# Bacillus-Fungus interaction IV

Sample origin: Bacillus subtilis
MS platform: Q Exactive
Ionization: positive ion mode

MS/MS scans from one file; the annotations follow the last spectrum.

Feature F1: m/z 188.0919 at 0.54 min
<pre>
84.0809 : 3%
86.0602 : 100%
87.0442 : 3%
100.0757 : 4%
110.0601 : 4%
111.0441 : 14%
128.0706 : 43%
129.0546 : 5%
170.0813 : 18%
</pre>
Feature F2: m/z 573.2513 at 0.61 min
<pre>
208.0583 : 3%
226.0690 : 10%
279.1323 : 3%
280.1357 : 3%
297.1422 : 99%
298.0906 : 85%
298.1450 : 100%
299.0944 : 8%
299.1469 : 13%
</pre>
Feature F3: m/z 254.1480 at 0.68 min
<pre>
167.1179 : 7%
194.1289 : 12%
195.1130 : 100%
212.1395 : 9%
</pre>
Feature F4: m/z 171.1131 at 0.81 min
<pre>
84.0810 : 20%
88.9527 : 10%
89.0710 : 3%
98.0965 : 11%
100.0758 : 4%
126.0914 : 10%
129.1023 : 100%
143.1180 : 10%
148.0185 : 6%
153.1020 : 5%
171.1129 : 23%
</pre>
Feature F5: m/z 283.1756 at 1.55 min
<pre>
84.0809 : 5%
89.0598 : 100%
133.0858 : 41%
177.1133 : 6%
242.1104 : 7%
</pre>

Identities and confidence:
F1 (188.0919): C8H14NO4+; most likely C8H13NO4 as [M+H]+. No structure assigned.
Peak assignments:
m/z 86.0602 C4H8NO+
m/z 100.0757 C5H10NO+ loss of C3H4O3
m/z 110.0601 C6H8NO+ loss of C2H6O3
m/z 111.0441 C6H7O2+ loss of C2H7NO2
m/z 128.0706 C6H10NO2+ loss of C2H4O2
m/z 129.0546 C6H9O3+ loss of C2H5NO
m/z 170.0813 C8H12NO3+ loss of H2O
F2 (573.2513): Not annotated.
F3 (254.1480): No annotation.
F4 (171.1131): Ion formula C8H15N2O2+; adduct and structure open.
Peak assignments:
m/z 84.0810 C5H10N+ loss of C3H5NO2
m/z 98.0965 C6H12N+ loss of C2H3NO2
m/z 126.0914 C7H12NO+ loss of CH3NO
m/z 129.1023 C6H13N2O+ loss of C2H2O
m/z 143.1180 C7H15N2O+ loss of CO
m/z 153.1020 C8H13N2O+ loss of H2O
m/z 171.1129 C8H15N2O2+ precursor
F5 (283.1756): [M+H]+ of C12H26O7: Hexaethylene glycol, OCCOCCOCCOCCOCCOCCO. Class: Organooxygen compounds.
Peak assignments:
m/z 89.0598 C4H9O2+
m/z 133.0858 C6H13O3+
m/z 177.1133 C8H17O4+
Structure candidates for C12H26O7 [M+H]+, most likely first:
Hexaethylene glycol, OCCOCCOCCOCCOCCOCCO (0.94)
something else (0.06)
